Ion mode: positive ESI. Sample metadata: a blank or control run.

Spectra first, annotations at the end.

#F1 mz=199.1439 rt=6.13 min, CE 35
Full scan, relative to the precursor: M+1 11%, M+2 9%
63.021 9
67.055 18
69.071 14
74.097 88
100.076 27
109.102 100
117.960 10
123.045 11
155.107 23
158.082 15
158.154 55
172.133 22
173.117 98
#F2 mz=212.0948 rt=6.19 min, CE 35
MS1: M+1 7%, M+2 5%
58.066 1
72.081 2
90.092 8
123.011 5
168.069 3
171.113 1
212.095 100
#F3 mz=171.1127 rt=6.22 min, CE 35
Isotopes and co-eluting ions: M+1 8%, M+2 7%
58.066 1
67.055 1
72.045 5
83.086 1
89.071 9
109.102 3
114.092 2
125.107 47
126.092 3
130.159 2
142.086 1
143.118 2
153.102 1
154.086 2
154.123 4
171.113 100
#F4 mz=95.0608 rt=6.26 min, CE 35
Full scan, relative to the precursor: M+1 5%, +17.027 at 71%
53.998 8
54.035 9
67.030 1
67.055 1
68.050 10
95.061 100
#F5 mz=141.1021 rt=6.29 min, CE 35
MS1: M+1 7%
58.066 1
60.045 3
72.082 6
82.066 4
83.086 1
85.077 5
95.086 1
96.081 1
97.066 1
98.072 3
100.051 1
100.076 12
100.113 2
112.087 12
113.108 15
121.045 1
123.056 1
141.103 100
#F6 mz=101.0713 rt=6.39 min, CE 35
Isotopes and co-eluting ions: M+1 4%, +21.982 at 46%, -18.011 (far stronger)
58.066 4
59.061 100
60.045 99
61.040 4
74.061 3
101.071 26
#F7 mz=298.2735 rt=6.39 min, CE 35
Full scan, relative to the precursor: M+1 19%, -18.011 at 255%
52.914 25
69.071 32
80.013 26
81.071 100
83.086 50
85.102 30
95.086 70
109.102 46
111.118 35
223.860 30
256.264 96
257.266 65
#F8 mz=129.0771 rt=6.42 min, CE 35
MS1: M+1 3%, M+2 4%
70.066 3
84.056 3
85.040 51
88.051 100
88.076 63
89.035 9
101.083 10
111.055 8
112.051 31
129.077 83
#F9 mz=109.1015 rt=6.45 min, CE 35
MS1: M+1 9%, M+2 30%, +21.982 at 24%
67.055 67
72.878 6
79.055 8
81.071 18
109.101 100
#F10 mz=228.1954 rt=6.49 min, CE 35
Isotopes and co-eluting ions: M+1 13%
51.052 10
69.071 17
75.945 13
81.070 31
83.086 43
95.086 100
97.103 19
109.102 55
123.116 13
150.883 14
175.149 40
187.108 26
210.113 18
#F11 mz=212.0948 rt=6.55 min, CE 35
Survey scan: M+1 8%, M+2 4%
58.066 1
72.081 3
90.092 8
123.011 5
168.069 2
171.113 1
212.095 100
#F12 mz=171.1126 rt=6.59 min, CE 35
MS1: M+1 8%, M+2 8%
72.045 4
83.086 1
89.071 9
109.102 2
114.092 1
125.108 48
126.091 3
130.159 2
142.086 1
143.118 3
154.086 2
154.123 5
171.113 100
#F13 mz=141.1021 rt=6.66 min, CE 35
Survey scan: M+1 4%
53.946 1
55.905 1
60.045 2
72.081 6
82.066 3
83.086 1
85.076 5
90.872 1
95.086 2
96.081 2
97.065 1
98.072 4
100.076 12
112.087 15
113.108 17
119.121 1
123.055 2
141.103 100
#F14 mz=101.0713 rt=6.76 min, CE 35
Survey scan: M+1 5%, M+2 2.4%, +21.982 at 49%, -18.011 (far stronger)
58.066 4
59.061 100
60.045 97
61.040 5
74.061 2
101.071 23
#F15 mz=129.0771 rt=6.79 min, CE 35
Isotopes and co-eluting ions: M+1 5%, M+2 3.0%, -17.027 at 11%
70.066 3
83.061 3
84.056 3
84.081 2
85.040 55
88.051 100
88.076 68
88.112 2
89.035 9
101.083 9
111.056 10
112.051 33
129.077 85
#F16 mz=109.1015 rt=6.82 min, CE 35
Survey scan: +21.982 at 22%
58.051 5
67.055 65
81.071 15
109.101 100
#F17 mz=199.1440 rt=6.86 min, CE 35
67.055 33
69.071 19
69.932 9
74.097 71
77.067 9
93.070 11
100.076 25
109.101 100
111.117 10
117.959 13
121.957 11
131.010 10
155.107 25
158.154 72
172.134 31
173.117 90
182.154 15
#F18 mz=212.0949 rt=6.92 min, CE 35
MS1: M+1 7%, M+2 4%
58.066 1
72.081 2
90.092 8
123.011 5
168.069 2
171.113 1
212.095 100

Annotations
F1 (199.1439): The ion is C10H19N2O2+.
Peak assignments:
  67.055 C5H7+
  69.071 C5H9+
  74.097 C4H12N+
  100.076 C5H10NO+
  109.102 C8H13+
  155.107 C9H15O2+
  172.133 C9H18NO2+
F2 (212.0948): The ion is C7H18NO4S+.
Structure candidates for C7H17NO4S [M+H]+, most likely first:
  C[N+](C)(CCO)CCCS(=O)(=O)[O-]: 30%
  not listed: 70%
Peak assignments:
  58.066 C3H8N+
  72.081 C4H10N+
  90.092 C4H12NO+
  123.011 C3H7O3S+
  168.069 C5H14NO3S+
  212.095 C7H18NO4S+ precursor
F3 (171.1127): The ion is C8H15N2O2+.
Structure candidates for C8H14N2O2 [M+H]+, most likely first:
  2-methyl-5-propan-2-yl-2,5-dihydropyrazine-3,6-diol, CC1N=C(O)C(C(C)C)N=C1O: 10%
  1,5-diazecane-2,6-dione, O=C1CCCCNC(=O)CCN1: 5%
  not listed: 85%
Peak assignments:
  72.045 C3H6NO+
  89.071 C3H9N2O+
  125.107 C7H13N2+
  126.092 C7H12NO+
  154.086 C8H12NO2+
  171.113 C8H15N2O2+ precursor
F4 (95.0608): The ion is C5H7N2+.
Peak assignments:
  54.035 C3H4N+
  67.030 C3H3N2+
  68.050 C4H6N+
  95.061 C5H7N2+ precursor
F5 (141.1021): The ion is C7H13N2O+.
Peak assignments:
  58.066 C3H8N+
  60.045 C2H6NO+
  72.082 C4H10N+
  82.066 C5H8N+
  83.086 C6H11+
  85.077 C4H9N2+
  96.081 C6H10N+
  97.066 C6H9O+
  100.076 C5H10NO+
  113.108 C6H13N2+
  141.103 C7H13N2O+ precursor
F6 (101.0713): The ion is C4H9N2O+.
Peak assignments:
  58.066 C3H8N+
  59.061 C2H7N2+
  60.045 C2H6NO+
  101.071 C4H9N2O+ precursor
F7 (298.2735): The ion is C18H36NO2+.
Structure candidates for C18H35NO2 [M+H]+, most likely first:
  N-acetylhexadecanamide, CCCCCCCCCCCCCCCC(=O)NC(C)=O: 30%
  N-(2-oxoethyl)hexadecanamide, CCCCCCCCCCCCCCCC(=O)NCC=O: 4%
  not listed: 66%
Peak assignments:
  69.071 C5H9+
  81.071 C6H9+
  83.086 C6H11+
  85.102 C6H13+
  95.086 C7H11+
  109.102 C8H13+
  111.118 C8H15+
  256.264 C16H34NO+
F8 (129.0771): The ion is C4H9N4O+. Likely class: Carboxylic acids and derivatives.
Peak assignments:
  85.040 C3H5N2O+
  112.051 C4H6N3O+
  129.077 C4H9N4O+ precursor
F9 (109.1015): The ion is C8H13+.
Peak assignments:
  67.055 C5H7+
  79.055 C6H7+
  81.071 C6H9+
  109.101 C8H13+ precursor
F10 (228.1954): The ion is C13H26NO2+.
Peak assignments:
  69.071 C5H9+
  81.070 C6H9+
  83.086 C6H11+
  95.086 C7H11+
  97.103 C7H13+
  109.102 C8H13+
  123.116 C9H15+
  175.149 C13H19+
F11 (212.0948): The ion is C7H18NO4S+.
Structure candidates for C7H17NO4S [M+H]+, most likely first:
  C[N+](C)(CCO)CCCS(=O)(=O)[O-]: 30%
  not listed: 70%
Peak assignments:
  58.066 C3H8N+
  72.081 C4H10N+
  90.092 C4H12NO+
  123.011 C3H7O3S+
  168.069 C5H14NO3S+
  212.095 C7H18NO4S+ precursor
F12 (171.1126): The ion is C8H15N2O2+.
Structure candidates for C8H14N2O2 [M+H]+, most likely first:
  2-methyl-5-propan-2-yl-2,5-dihydropyrazine-3,6-diol, CC1N=C(O)C(C(C)C)N=C1O: 10%
  1,5-diazecane-2,6-dione, O=C1CCCCNC(=O)CCN1: 5%
  not listed: 85%
Peak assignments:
  72.045 C3H6NO+
  89.071 C3H9N2O+
  125.108 C7H13N2+
  126.091 C7H12NO+
  143.118 C7H15N2O+
  154.086 C8H12NO2+
  171.113 C8H15N2O2+ precursor
F13 (141.1021): The ion is C7H13N2O+.
Peak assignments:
  60.045 C2H6NO+
  72.081 C4H10N+
  82.066 C5H8N+
  83.086 C6H11+
  85.076 C4H9N2+
  96.081 C6H10N+
  97.065 C6H9O+
  100.076 C5H10NO+
  113.108 C6H13N2+
  141.103 C7H13N2O+ precursor
F14 (101.0713): The ion is C4H9N2O+.
Peak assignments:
  58.066 C3H8N+
  59.061 C2H7N2+
  60.045 C2H6NO+
  101.071 C4H9N2O+ precursor
F15 (129.0771): The ion is C4H9N4O+.
Peak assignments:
  85.040 C3H5N2O+
  112.051 C4H6N3O+
  129.077 C4H9N4O+ precursor
F16 (109.1015): The ion is C8H13+.
Peak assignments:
  67.055 C5H7+
  81.071 C6H9+
  109.101 C8H13+ precursor
F17 (199.1440): The ion is C10H19N2O2+.
Peak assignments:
  67.055 C5H7+
  69.071 C5H9+
  74.097 C4H12N+
  93.070 C7H9+
  100.076 C5H10NO+
  109.101 C8H13+
  111.117 C8H15+
  155.107 C9H15O2+
  172.134 C9H18NO2+
F18 (212.0949): The ion is C7H18NO4S+. Likely class: Organic sulfonic acids and derivatives.
Structure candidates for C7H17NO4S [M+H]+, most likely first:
  C[N+](C)(CCO)CCCS(=O)(=O)[O-]: 30%
  not listed: 70%
Peak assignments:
  58.066 C3H8N+
  72.081 C4H10N+
  90.092 C4H12NO+
  123.011 C3H7O3S+
  168.069 C5H14NO3S+
  212.095 C7H18NO4S+ precursor
